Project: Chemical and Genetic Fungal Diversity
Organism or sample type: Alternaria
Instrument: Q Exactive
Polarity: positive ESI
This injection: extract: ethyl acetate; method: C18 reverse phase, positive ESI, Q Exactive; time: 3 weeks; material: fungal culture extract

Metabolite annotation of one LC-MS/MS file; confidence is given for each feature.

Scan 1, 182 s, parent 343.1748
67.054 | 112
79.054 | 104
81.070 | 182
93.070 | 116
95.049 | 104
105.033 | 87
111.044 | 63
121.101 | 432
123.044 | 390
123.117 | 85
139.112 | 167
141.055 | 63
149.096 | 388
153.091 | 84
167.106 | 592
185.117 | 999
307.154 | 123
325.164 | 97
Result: Ion formula probably C17H27O7+. Confidence 0.82.
Peak assignments: 325.164 C17H25O6+ (loss of H2O); 307.154 C17H23O5+ (loss of 2 H2O); 185.117 C10H17O3+ (loss of C7H10O4); 167.106 C10H15O2+ (loss of C7H12O5); 153.091 C9H13O2+ (loss of C8H14O5); 149.096 C10H13O+ (loss of C7H14O6); 141.055 C7H9O3+; 139.112 C9H15O+; 123.117 C9H15+; 123.044 C7H7O2+; 111.044 C6H7O2+; 105.033 C7H5O+; 95.049 C6H7O+; 93.070 C7H9+; 81.070 C6H9+; 79.054 C6H7+; 67.054 C5H7+

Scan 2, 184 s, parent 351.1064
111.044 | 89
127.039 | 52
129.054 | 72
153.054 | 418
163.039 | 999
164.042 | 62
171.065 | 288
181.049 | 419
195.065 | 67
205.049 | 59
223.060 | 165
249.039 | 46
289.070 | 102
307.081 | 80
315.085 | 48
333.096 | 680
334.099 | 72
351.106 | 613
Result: Ion formula C17H19O8+; adduct and structure open. Confidence 0.99.
Peak assignments: 351.106 C17H19O8+ (precursor); 333.096 C17H17O7+ (loss of H2O); 315.085 C17H15O6+ (loss of 2 H2O); 307.081 C15H15O7+ (loss of C2H4O); 289.070 C15H13O6+ (loss of C2H6O2); 249.039 C12H9O6+ (loss of C5H10O2); 223.060 C11H11O5+ (loss of C6H8O3); 205.049 C11H9O4+ (loss of C6H10O4); 195.065 C10H11O4+ (loss of C7H8O4); 181.049 C9H9O4+ (loss of C8H10O4); 171.065 C8H11O4+ (loss of C9H8O4); 163.039 C9H7O3+ (loss of C8H12O5); 153.054 C8H9O3+ (loss of C9H10O5); 129.054 C6H9O3+; 127.039 C6H7O3+; 111.044 C6H7O2+

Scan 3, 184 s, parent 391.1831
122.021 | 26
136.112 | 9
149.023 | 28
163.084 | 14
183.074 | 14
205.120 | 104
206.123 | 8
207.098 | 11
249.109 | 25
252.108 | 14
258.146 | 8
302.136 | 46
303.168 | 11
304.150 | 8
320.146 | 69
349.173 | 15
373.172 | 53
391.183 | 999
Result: Likely formula C18H28N2O6 ([M+Na]+, ion C18H28N2NaO6+). Confidence 0.93.
Peak assignments: 391.183 C18H28N2NaO6+ (precursor); 373.172 C18H26N2NaO5+ (loss of H2O); 349.173 C16H26N2NaO5+ (loss of C2H2O); 320.146 C15H23NNaO5+ (loss of C3H5NO); 303.168 C15H24N2NaO3+ (loss of C3H4O3); 302.136 C15H21NNaO4+ (loss of C3H7NO2); 258.146 C14H21NNaO2+ (loss of C4H7NO4); 249.109 C12H18NaO4+ (loss of C6H10N2O2); 205.120 C11H18NaO2+ (loss of C7H10N2O4); 183.074 C6H12N2NaO3+; 163.084 C7H12N2NaO+; 149.023 C8H5O3+; 136.112 C9H14N+; 122.021 C4H5NNaO2+

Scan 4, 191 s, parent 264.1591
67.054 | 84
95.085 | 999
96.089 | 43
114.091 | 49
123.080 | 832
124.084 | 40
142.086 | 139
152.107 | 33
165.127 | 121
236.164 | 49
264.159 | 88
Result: Ion formula C15H22NO3+; adduct and structure open. Confidence 0.99.
Peak assignments: 264.159 C15H22NO3+ (precursor); 236.164 C14H22NO2+ (loss of CO); 165.127 C11H17O+ (loss of C4H5NO2); 142.086 C7H12NO2+ (loss of C8H10O); 123.080 C8H11O+ (loss of C7H11NO2); 114.091 C6H12NO+ (loss of C9H10O2); 95.085 C7H11+ (loss of C8H11NO3); 67.054 C5H7+ (loss of C10H15NO3)

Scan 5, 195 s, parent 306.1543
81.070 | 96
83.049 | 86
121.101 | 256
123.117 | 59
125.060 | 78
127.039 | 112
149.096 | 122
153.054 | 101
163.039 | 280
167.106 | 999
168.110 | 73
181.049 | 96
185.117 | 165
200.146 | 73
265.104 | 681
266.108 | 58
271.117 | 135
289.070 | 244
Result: Ion formula C13H24NO7+; adduct and structure open. Confidence 0.96.
Peak assignments: 271.117 C13H19O6+ (loss of H2O + NH3); 185.117 C10H17O3+ (loss of C3H7NO4); 167.106 C10H15O2+ (loss of C3H9NO5); 163.039 C9H7O3+ (loss of C4H17NO4); 153.054 C8H9O3+ (loss of C5H15NO4); 149.096 C10H13O+ (loss of C3H11NO6); 127.039 C6H7O3+ (loss of C7H17NO4); 125.060 C7H9O2+ (loss of C6H15NO5); 123.117 C9H15+ (loss of C4H9NO7); 83.049 C5H7O+; 81.070 C6H9+

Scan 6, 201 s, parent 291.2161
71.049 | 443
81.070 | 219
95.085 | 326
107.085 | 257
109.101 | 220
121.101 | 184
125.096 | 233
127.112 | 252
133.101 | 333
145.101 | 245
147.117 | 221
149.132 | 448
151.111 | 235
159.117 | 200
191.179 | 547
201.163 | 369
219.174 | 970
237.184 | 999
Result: Likely formula C15H30O5 ([M+H]+, ion C15H31O5+). Confidence 0.99.
Peak assignments: 237.184 C15H25O2+ (loss of 3 H2O); 219.174 C15H23O+ (loss of H8O4); 201.163 C15H21+ (loss of H10O5); 191.179 C14H23+ (loss of CH8O5); 159.117 C12H15+ (loss of C3H16O5); 151.111 C10H15O+ (loss of C5H16O4); 149.132 C11H17+ (loss of C4H14O5); 147.117 C11H15+ (loss of C4H16O5); 145.101 C11H13+ (loss of C4H18O5); 133.101 C10H13+ (loss of C5H18O5); 127.112 C8H15O+ (loss of C7H16O4); 125.096 C8H13O+ (loss of C7H18O4); 109.101 C8H13+ (loss of C7H18O5); 107.085 C8H11+ (loss of C7H20O5); 95.085 C7H11+ (loss of C8H20O5); 81.070 C6H9+; 71.049 C4H7O+

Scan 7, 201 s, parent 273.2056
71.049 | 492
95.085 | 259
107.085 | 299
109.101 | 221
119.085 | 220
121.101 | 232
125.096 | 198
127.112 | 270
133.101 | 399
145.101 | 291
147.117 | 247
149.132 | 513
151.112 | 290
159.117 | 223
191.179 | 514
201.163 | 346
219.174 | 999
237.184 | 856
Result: Likely formula C15H28O4 ([M+H]+, ion C15H29O4+). Confidence 0.96.
Peak assignments: 237.184 C15H25O2+ (loss of 2 H2O); 219.174 C15H23O+ (loss of 3 H2O); 201.163 C15H21+ (loss of H8O4); 191.179 C14H23+ (loss of CH6O4); 159.117 C12H15+ (loss of C3H14O4); 149.132 C11H17+ (loss of C4H12O4); 147.117 C11H15+ (loss of C4H14O4); 145.101 C11H13+ (loss of C4H16O4); 133.101 C10H13+ (loss of C5H16O4); 127.112 C8H15O+ (loss of C7H14O3); 125.096 C8H13O+ (loss of C7H16O3); 119.085 C9H11+ (loss of C6H18O4); 109.101 C8H13+ (loss of C7H16O4); 107.085 C8H11+ (loss of C7H18O4); 95.085 C7H11+ (loss of C8H18O4); 71.049 C4H7O+

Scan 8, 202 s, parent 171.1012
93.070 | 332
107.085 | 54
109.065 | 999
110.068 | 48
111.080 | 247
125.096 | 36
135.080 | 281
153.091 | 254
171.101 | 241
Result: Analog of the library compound (CC=CC(CC(=O)O)CC(=O)O); mass difference -1.9793, +CH2 -O. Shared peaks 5, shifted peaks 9. So [M+H]+ of C9H14O3. The formula is firmer than the structure.
Peak assignments: 171.101 C9H15O3+ (precursor); 153.091 C9H13O2+ (loss of H2O); 135.080 C9H11O+ (loss of 2 H2O); 125.096 C8H13O+ (loss of CH2O2); 111.080 C7H11O+ (loss of C2H4O2); 109.065 C7H9O+ (loss of C2H6O2); 107.085 C8H11+ (loss of CH2O2 + H2O); 93.070 C7H9+ (loss of C2H6O3)

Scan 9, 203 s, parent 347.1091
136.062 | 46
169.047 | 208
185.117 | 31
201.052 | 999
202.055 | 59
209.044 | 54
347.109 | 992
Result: Likely formula C16H20O7 ([M+Na]+, ion C16H20NaO7+). Confidence 0.96.
Peak assignments: 347.109 C16H20NaO7+ (precursor); 209.044 C10H9O5+ (loss of C6H11NaO2); 201.052 C10H10NaO3+ (loss of C6H10O4); 169.047 C6H10NaO4+ (loss of C10H10O3)

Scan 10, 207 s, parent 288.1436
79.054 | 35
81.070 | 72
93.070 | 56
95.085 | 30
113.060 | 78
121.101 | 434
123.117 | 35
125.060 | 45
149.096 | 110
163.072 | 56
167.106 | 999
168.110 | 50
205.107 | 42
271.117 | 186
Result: Likely formula C13H18O6 ([M+NH4]+, ion C13H22NO6+). Confidence 0.97.
Peak assignments: 271.117 C13H19O6+ (loss of NH3); 205.107 C9H17O5+ (loss of C4H5NO); 167.106 C10H15O2+ (loss of C3H7NO4); 149.096 C10H13O+ (loss of C3H9NO5); 125.060 C7H9O2+ (loss of C6H13NO4); 113.060 C6H9O2+ (loss of C7H13NO4); 93.070 C7H9+ (loss of C6H13NO6); 81.070 C6H9+

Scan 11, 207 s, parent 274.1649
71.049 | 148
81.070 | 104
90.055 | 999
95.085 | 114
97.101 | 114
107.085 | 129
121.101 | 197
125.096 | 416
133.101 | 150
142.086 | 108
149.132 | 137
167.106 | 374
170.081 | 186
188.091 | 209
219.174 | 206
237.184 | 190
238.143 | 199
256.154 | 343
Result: Ion formula probably C13H24NO5+. Confidence 0.84.
Peak assignments: 256.154 C13H22NO4+ (loss of H2O); 238.143 C13H20NO3+ (loss of 2 H2O); 188.091 C8H14NO4+ (loss of C5H10O); 170.081 C8H12NO3+ (loss of C5H12O2); 167.106 C10H15O2+ (loss of C3H9NO3); 149.132 C11H17+ (loss of C2H7NO5); 142.086 C7H12NO2+ (loss of C6H12O3); 133.101 C10H13+ (loss of C3H11NO5); 125.096 C8H13O+ (loss of C5H11NO4); 107.085 C8H11+ (loss of C5H13NO5); 97.101 C7H13+ (loss of C6H11NO5); 95.085 C7H11+ (loss of C6H13NO5); 90.055 C3H8NO2+ (loss of C10H16O3); 81.070 C6H9+ (loss of C7H15NO5); 71.049 C4H7O+

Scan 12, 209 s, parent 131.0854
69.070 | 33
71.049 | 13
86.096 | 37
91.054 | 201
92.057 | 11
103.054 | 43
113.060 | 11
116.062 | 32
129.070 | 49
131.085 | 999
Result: Level 4: C10H11+.
Peak assignments: 131.085 C10H11+ (precursor); 116.062 C9H8+•; 103.054 C8H7+ (loss of C2H4); 91.054 C7H7+ (loss of C3H4)

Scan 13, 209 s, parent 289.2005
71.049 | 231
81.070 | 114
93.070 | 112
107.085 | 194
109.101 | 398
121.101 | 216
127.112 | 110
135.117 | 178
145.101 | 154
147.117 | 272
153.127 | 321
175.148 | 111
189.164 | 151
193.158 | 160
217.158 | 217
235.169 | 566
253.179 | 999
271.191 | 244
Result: Likely formula C15H28O5 ([M+H]+, ion C15H29O5+). Confidence 0.93.
Peak assignments: 271.191 C15H27O4+ (loss of H2O); 253.179 C15H25O3+ (loss of 2 H2O); 235.169 C15H23O2+ (loss of 3 H2O); 217.158 C15H21O+ (loss of H8O4); 193.158 C13H21O+ (loss of C2H8O4); 189.164 C14H21+ (loss of CH8O5); 175.148 C13H19+ (loss of C2H10O5); 153.127 C10H17O+ (loss of C5H12O4); 147.117 C11H15+ (loss of C4H14O5); 145.101 C11H13+ (loss of C4H16O5); 135.117 C10H15+ (loss of C5H14O5); 127.112 C8H15O+ (loss of C7H14O4); 109.101 C8H13+ (loss of C7H16O5); 107.085 C8H11+ (loss of C7H18O5); 93.070 C7H9+ (loss of C8H20O5); 81.070 C6H9+; 71.049 C4H7O+

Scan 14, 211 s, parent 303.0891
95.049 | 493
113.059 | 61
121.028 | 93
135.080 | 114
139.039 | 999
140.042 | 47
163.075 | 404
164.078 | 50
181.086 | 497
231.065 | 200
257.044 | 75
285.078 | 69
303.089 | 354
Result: Ion formula probably C13H19O6S+. Another ion of the same compound would help confirm this. Confidence 0.62.
Peak assignments: 303.089 C13H19O6S+ (precursor); 285.078 C13H17O5S+ (loss of H2O); 231.065 C13H11O4+ (loss of H8O2S); 181.086 C10H13O3+ (loss of C3H6O3S); 163.075 C10H11O2+ (loss of C3H8O4S); 139.039 C7H7O3+ (loss of C6H12O3S); 135.080 C9H11O+ (loss of C4H8O5S); 121.028 C7H5O2+ (loss of C6H14O4S); 113.059 C6H9O2+ (loss of C7H10O4S); 95.049 C6H7O+

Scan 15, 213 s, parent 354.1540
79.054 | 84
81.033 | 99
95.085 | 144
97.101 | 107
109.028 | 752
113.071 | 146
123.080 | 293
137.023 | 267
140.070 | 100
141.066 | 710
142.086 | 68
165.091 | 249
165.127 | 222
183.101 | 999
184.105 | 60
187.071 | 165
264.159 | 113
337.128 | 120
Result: Likely formula C17H20O7 ([M+NH4]+, ion C17H24NO7+). Confidence 0.95.
Peak assignments: 337.128 C17H21O7+ (loss of NH3); 264.159 C15H22NO3+ (loss of C2H2O4); 183.101 C10H15O3+ (loss of C7H9NO4); 165.127 C11H17O+ (loss of C6H7NO6); 165.091 C10H13O2+ (loss of C7H11NO5); 137.023 C7H5O3+; 123.080 C8H11O+; 109.028 C6H5O2+; 97.101 C7H13+; 95.085 C7H11+; 81.033 C5H5O+; 79.054 C6H7+

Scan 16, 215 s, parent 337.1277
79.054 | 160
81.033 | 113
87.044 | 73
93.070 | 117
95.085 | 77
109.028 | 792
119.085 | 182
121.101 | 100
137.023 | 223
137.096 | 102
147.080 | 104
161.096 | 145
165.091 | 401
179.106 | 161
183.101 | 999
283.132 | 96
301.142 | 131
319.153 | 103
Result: Ion formula probably C17H21O7+. Confidence 0.56.
Peak assignments: 183.101 C10H15O3+ (loss of C7H6O4); 179.106 C11H15O2+ (loss of C6H6O5); 165.091 C10H13O2+ (loss of C7H8O5); 161.096 C11H13O+ (loss of C6H8O6); 147.080 C10H11O+ (loss of C7H10O6); 137.096 C9H13O+; 137.023 C7H5O3+; 119.085 C9H11+; 109.028 C6H5O2+; 95.085 C7H11+; 93.070 C7H9+; 87.044 C4H7O2+; 81.033 C5H5O+; 79.054 C6H7+

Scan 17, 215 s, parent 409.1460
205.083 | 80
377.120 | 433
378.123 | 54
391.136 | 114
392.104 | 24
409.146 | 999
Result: Ion formula C18H26NaO9+; adduct and structure open. Confidence 0.99.
Peak assignments: 409.146 C18H26NaO9+ (precursor); 391.136 C18H24NaO8+ (loss of H2O); 377.120 C17H22NaO8+ (loss of CH4O); 205.083 C10H14NaO3+

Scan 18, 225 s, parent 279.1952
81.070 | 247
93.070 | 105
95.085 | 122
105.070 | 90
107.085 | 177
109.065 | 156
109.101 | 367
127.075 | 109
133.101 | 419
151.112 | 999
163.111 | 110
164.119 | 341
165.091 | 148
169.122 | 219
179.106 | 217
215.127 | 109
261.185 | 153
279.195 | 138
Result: Ion formula C17H27O3+; adduct and structure open. Confidence 1.00.
Peak assignments: 279.195 C17H27O3+ (precursor); 261.185 C17H25O2+ (loss of H2O); 179.106 C11H15O2+ (loss of C6H12O); 169.122 C10H17O2+ (loss of C7H10O); 165.091 C10H13O2+ (loss of C7H14O); 164.119 C11H16O+•; 163.111 C11H15O+ (loss of C6H12O2); 151.112 C10H15O+ (loss of C7H12O2); 133.101 C10H13+ (loss of C7H14O3); 127.075 C7H11O2+ (loss of C10H16O); 109.101 C8H13+ (loss of C9H14O3); 109.065 C7H9O+ (loss of C10H18O2); 107.085 C8H11+ (loss of C9H16O3); 105.070 C8H9+ (loss of C9H18O3); 95.085 C7H11+ (loss of C10H16O3); 93.070 C7H9+ (loss of C10H18O3); 81.070 C6H9+ (loss of C11H18O3)

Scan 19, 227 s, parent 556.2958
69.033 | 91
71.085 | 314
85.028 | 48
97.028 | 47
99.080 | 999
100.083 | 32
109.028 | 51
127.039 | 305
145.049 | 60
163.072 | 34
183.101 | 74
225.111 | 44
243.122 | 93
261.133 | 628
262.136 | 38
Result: Likely formula C24H42O13 ([M+NH4]+, ion C24H46NO13+). Class: Saccharolipids. Confidence 0.98.
Ranked candidates for C24H42O13 [M+NH4]+: CCC(C)CC(=O)OC1C(CO)OC(OC2(CO)OC(CO)C(O)C2O)C(OC(=O)CC(C)CC)C1O, p=0.08; CCCCCC(=O)OC1C(O)OC(COC2OC(CO)C(OC(=O)CCCCC)C(O)C2O)C(O)C1O, p=0.04; CCCCCC(=O)OCC1OC(OC2OC(COC(=O)CCCCC)C(O)C(O)C2O)C(O)C(O)C1O, p=0.04; CCCCCC(=O)OC1C(O)C(O)OC(COC2OC(CO)C(O)C(OC(=O)CCCCC)C2O)C1O, p=0.03; not listed, p=0.81
Peak assignments: 261.133 C12H21O6+; 243.122 C12H19O5+; 225.111 C12H17O4+; 183.101 C10H15O3+; 145.049 C6H9O4+; 127.039 C6H7O3+; 109.028 C6H5O2+; 99.080 C6H11O+; 97.028 C5H5O2+; 85.028 C4H5O2+; 71.085 C5H11+; 69.033 C4H5O+

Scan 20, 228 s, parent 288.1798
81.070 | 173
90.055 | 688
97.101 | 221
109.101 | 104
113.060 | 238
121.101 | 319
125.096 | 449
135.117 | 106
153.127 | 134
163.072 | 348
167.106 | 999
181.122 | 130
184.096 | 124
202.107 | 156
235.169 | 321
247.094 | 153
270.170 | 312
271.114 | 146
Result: Likely formula C14H25NO5 ([M+H]+, ion C14H26NO5+). Class: Carboxylic acids and derivatives. Confidence 0.87.
Peak assignments: 270.170 C14H24NO4+ (loss of H2O); 202.107 C9H16NO4+ (loss of C5H10O); 184.096 C9H14NO3+ (loss of C5H12O2); 181.122 C11H17O2+ (loss of C3H9NO3); 167.106 C10H15O2+ (loss of C4H11NO3); 153.127 C10H17O+ (loss of C4H9NO4); 135.117 C10H15+ (loss of C4H11NO5); 125.096 C8H13O+ (loss of C6H13NO4); 113.060 C6H9O2+ (loss of C8H17NO3); 109.101 C8H13+ (loss of C6H13NO5); 97.101 C7H13+ (loss of C7H13NO5); 90.055 C3H8NO2+ (loss of C11H18O3); 81.070 C6H9+

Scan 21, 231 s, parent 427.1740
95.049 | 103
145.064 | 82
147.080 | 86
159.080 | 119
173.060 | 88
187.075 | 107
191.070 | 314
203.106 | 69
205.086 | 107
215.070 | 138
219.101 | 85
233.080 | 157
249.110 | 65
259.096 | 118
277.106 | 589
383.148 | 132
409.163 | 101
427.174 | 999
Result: Ion formula C24H27O7+; adduct and structure open. Confidence 0.94.
Peak assignments: 427.174 C24H27O7+ (precursor); 409.163 C24H25O6+ (loss of H2O); 383.148 C22H23O6+ (loss of C2H4O); 277.106 C15H17O5+ (loss of C9H10O2); 259.096 C15H15O4+ (loss of C9H12O3); 233.080 C13H13O4+ (loss of C11H14O3); 219.101 C13H15O3+; 215.070 C13H11O3+; 205.086 C12H13O3+; 203.106 C13H15O2+; 191.070 C11H11O3+; 187.075 C12H11O2+; 173.060 C11H9O2+; 159.080 C11H11O+; 147.080 C10H11O+; 145.064 C10H9O+; 95.049 C6H7O+

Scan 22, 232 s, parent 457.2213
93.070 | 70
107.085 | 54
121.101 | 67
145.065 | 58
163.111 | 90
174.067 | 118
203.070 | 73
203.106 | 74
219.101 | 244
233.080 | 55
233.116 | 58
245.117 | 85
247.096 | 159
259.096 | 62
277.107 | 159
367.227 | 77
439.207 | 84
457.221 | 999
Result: Ion formula C26H33O7+; adduct and structure open. Confidence 0.99.
Peak assignments: 457.221 C26H33O7+ (precursor); 367.227 C24H31O3+ (loss of C2H2O4); 277.107 C15H17O5+ (loss of C11H16O2); 259.096 C15H15O4+ (loss of C11H18O3); 247.096 C14H15O4+; 245.117 C15H17O3+; 233.116 C14H17O3+; 233.080 C13H13O4+; 219.101 C13H15O3+; 203.106 C13H15O2+; 203.070 C12H11O3+; 174.067 C11H10O2+•; 163.111 C11H15O+; 145.065 C10H9O+; 107.085 C8H11+; 93.070 C7H9+

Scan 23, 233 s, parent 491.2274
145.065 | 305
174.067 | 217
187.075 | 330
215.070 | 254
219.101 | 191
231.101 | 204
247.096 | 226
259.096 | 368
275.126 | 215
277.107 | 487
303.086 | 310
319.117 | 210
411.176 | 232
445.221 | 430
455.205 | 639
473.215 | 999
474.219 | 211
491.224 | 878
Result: Ion formula probably C26H35O9+. Confidence 0.60.
Peak assignments: 491.224 C26H35O9+ (precursor); 473.215 C26H33O8+ (loss of H2O); 455.205 C26H31O7+ (loss of 2 H2O); 445.221 C25H33O7+ (loss of CH2O2); 319.117 C17H19O6+ (loss of C9H16O3); 303.086 C16H15O6+ (loss of C10H20O3); 277.107 C15H17O5+; 259.096 C15H15O4+; 247.096 C14H15O4+; 231.101 C14H15O3+; 219.101 C13H15O3+; 215.070 C13H11O3+; 187.075 C12H11O2+; 174.067 C11H10O2+•; 145.065 C10H9O+

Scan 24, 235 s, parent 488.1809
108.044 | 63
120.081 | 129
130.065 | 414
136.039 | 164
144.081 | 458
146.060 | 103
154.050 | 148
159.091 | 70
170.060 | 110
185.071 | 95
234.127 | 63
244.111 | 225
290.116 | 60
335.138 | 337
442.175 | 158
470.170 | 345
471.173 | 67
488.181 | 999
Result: Likely formula C27H25N3O6 ([M+H]+, ion C27H26N3O6+). Class: Carboxylic acids and derivatives. Confidence 0.98.
Peak assignments: 488.181 C27H26N3O6+ (precursor); 470.170 C27H24N3O5+ (loss of H2O); 442.175 C26H24N3O4+ (loss of CH2O2); 335.138 C20H19N2O3+ (loss of C7H7NO3); 290.116 C19H16NO2+ (loss of C8H10N2O4); 244.111 C18H14N+; 234.127 C17H16N+; 185.071 C11H9N2O+; 170.060 C11H8NO+; 159.091 C10H11N2+; 154.050 C7H8NO3+; 146.060 C9H8NO+; 144.081 C10H10N+; 136.039 C7H6NO2+; 130.065 C9H8N+; 120.081 C8H10N+; 108.044 C6H6NO+

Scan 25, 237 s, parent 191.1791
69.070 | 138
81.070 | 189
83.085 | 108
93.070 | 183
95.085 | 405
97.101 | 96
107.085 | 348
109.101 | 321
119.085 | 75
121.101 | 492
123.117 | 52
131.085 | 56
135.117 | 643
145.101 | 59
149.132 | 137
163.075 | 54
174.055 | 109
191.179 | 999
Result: Ion formula C14H23+; adduct and structure open. Confidence 1.00.
Peak assignments: 191.179 C14H23+ (precursor); 149.132 C11H17+ (loss of C3H6); 135.117 C10H15+ (loss of C4H8); 123.117 C9H15+ (loss of C5H8); 119.085 C9H11+ (loss of C5H12); 109.101 C8H13+ (loss of C6H10); 107.085 C8H11+ (loss of C6H12); 97.101 C7H13+ (loss of C7H10); 95.085 C7H11+ (loss of C7H12); 93.070 C7H9+ (loss of C7H14); 83.085 C6H11+ (loss of C8H12); 81.070 C6H9+ (loss of C8H14); 69.070 C5H9+ (loss of C9H14)

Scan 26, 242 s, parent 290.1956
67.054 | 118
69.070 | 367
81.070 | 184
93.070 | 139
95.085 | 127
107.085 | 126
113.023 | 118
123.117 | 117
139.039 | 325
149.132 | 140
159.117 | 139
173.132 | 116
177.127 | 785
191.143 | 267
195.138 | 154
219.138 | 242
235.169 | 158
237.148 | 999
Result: Likely formula C14H24O5 ([M+NH4]+, ion C14H28NO5+). Confidence 0.97.
Peak assignments: 237.148 C14H21O3+ (loss of 2 H2O + NH3); 219.138 C14H19O2+ (loss of H9NO3); 195.138 C12H19O2+ (loss of C2H9NO3); 191.143 C13H19O+ (loss of CH9NO4); 177.127 C12H17O+ (loss of C2H11NO4); 173.132 C13H17+ (loss of CH11NO5); 159.117 C12H15+ (loss of C2H13NO5); 149.132 C11H17+ (loss of C3H11NO5); 139.039 C7H7O3+ (loss of C7H21NO2); 123.117 C9H15+ (loss of C5H13NO5); 113.023 C5H5O3+ (loss of C9H23NO2); 107.085 C8H11+ (loss of C6H17NO5); 95.085 C7H11+ (loss of C7H17NO5); 93.070 C7H9+ (loss of C7H19NO5); 81.070 C6H9+; 69.070 C5H9+; 67.054 C5H7+

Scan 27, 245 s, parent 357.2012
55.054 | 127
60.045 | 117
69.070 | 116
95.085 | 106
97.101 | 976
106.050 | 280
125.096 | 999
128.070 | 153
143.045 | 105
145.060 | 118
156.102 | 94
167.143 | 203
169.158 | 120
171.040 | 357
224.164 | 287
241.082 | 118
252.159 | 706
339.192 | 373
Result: Likely formula C17H28N2O6 ([M+H]+, ion C17H29N2O6+). Class: Carboxylic acids and derivatives. Confidence 0.87.
Peak assignments: 339.192 C17H27N2O5+ (loss of H2O); 252.159 C14H22NO3+ (loss of C3H7NO3); 241.082 C10H13N2O5+ (loss of C7H16O); 224.164 C13H22NO2+ (loss of C4H7NO4); 171.040 C6H7N2O4+ (loss of C11H22O2); 169.158 C11H21O+ (loss of C6H8N2O5); 167.143 C11H19O+ (loss of C6H10N2O5); 156.102 C8H14NO2+; 145.060 C5H9N2O3+; 143.045 C5H7N2O3+; 128.070 C6H10NO2+; 125.096 C8H13O+; 106.050 C3H8NO3+; 97.101 C7H13+; 95.085 C7H11+; 69.070 C5H9+; 60.045 C2H6NO+; 55.054 C4H7+

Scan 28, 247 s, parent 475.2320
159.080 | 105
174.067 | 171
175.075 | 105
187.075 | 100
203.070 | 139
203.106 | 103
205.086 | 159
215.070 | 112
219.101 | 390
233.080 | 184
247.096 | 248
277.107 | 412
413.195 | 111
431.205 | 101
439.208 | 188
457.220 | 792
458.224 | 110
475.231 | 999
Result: Ion formula C26H35O8+; adduct and structure open. Confidence 0.98.
Peak assignments: 475.231 C26H35O8+ (precursor); 457.220 C26H33O7+ (loss of H2O); 431.205 C24H31O7+ (loss of C2H4O); 413.195 C24H29O6+ (loss of C2H6O2); 277.107 C15H17O5+ (loss of C11H18O3); 247.096 C14H15O4+; 233.080 C13H13O4+; 219.101 C13H15O3+; 215.070 C13H11O3+; 205.086 C12H13O3+; 203.106 C13H15O2+; 203.070 C12H11O3+; 187.075 C12H11O2+; 175.075 C11H11O2+; 174.067 C11H10O2+•; 159.080 C11H11O+

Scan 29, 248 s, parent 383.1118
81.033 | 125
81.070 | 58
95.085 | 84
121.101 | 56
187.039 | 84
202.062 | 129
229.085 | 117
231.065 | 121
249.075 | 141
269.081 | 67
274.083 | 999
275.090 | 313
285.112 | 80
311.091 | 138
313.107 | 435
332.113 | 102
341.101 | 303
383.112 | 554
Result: Ion formula C21H19O7+; adduct and structure open. Confidence 0.94.
Peak assignments: 383.112 C21H19O7+ (precursor); 341.101 C19H17O6+ (loss of C2H2O); 313.107 C18H17O5+ (loss of C3H2O2); 311.091 C18H15O5+ (loss of C3H4O2); 285.112 C17H17O4+ (loss of C4H2O3); 275.090 C15H15O5+ (loss of C6H4O2); 274.083 C15H14O5+•; 269.081 C16H13O4+ (loss of C5H6O3); 249.075 C13H13O5+ (loss of C8H6O2); 231.065 C13H11O4+ (loss of C8H8O3); 229.085 C14H13O3+ (loss of C7H6O4); 202.062 C12H10O3+•; 187.039 C11H7O3+ (loss of C10H12O4); 95.085 C7H11+; 81.070 C6H9+; 81.033 C5H5O+
